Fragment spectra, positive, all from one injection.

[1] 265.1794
mz 55.0185 intens 26 (C3H3O+)
mz 55.0548 intens 24 (C4H7+)
mz 57.0705 intens 69 (C4H9+)
mz 67.0549 intens 7 (C5H7+ (loss of C11H18O3))
mz 69.0704 intens 14 (C5H9+ (loss of C11H16O3))
mz 71.0859 intens 6 (C5H11+ (loss of C11H14O3))
mz 79.0545 intens 5 (C6H7+ (loss of C10H18O3))
mz 81.0702 intens 11 (C6H9+ (loss of C10H16O3))
mz 83.0130 intens 5 (C4H3O2+ (loss of C12H22O))
mz 83.0492 intens 4
mz 83.0860 intens 13 (C6H11+ (loss of C10H14O3))
mz 85.0288 intens 4 (C4H5O2+ (loss of C12H20O))
mz 85.1013 intens 4
mz 93.0698 intens 6 (C7H9+ (loss of C9H16O3))
mz 95.0856 intens 6 (C7H11+ (loss of C9H14O3))
mz 97.0647 intens 10 (C6H9O+ (loss of C10H16O2))
mz 97.1012 intens 10 (C7H13+ (loss of C9H12O3))
mz 107.0490 intens 4 (C7H7O+ (loss of C9H18O2))
mz 107.0858 intens 7 (C8H11+ (loss of C8H14O3))
mz 109.1011 intens 4 (C8H13+ (loss of C8H12O3))
mz 111.0442 intens 19 (C6H7O2+ (loss of C10H18O))
mz 121.1006 intens 4 (C9H13+ (loss of C7H12O3))
mz 123.0438 intens 4 (C7H7O2+ (loss of C9H18O))
mz 125.0597 intens 93 (C7H9O2+ (loss of C9H16O))
mz 125.0961 intens 38 (C8H13O+ (loss of C8H12O2))
mz 127.0754 intens 15 (C7H11O2+ (loss of C9H14O))
mz 139.1111 intens 9 (C9H15O+ (loss of C7H10O2))
mz 153.0903 intens 8 (C9H13O2+ (loss of C7H12O))
mz 167.1064 intens 29 (C10H15O2+ (loss of C6H10O))
mz 181.1218 intens 22 (C11H17O2+ (loss of C5H8O))
mz 209.1891 intens 17
mz 225.0401 intens 4
mz 237.0642 intens 6
mz 237.1845 intens 100 (C15H25O2+ (loss of CO))
mz 247.0497 intens 9
mz 265.1802 intens 17 (precursor)
Annotation: Ion formula C16H25O3+; adduct and structure open. Observed at 267 s.

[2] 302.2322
mz 69.0704 intens 14 (C5H9+)
mz 83.0860 intens 4
mz 86.0968 intens 100 (C5H12N+)
mz 93.0702 intens 3
mz 97.0651 intens 3
mz 107.0858 intens 3
mz 132.1018 intens 50 (C6H14NO2+ (loss of C10H18O2))
mz 135.1167 intens 6 (C10H15+ (loss of C6H17NO4))
mz 153.1271 intens 2
mz 238.2164 intens 3
mz 256.2267 intens 2
mz 284.2217 intens 3
Annotation: Likely formula C16H31NO4 ([M+H]+, ion C16H32NO4+). Observed at 268 s.

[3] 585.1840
mz 78.8918 intens 4
mz 102.0553 intens 9 (C4H8NO2+)
mz 135.9505 intens 5
mz 154.8799 intens 4
mz 180.0679 intens 10
mz 184.0626 intens 10
mz 188.0340 intens 15 (C10H6NO3+)
mz 197.2336 intens 4
mz 208.0629 intens 80
mz 212.0574 intens 14
mz 221.0366 intens 14 (C10H6FN2O3+)
mz 226.0477 intens 6
mz 226.0731 intens 100
mz 229.0605 intens 11 (C12H9N2O3+)
mz 259.0700 intens 12
mz 330.1053 intens 7
mz 360.1180 intens 15 (C15H16N6O5+•)
mz 361.1194 intens 15
Annotation: Formula C25H25FN8O8 ([M+H]+), rings plus double bonds: 17. No structure assigned. Observed at 268 s.

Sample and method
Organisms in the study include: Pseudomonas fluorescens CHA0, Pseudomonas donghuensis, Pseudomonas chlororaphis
MS platform: Q Exactive HF
Preparation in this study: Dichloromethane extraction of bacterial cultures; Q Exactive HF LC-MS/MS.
Run details: extract: dichloromethane
Data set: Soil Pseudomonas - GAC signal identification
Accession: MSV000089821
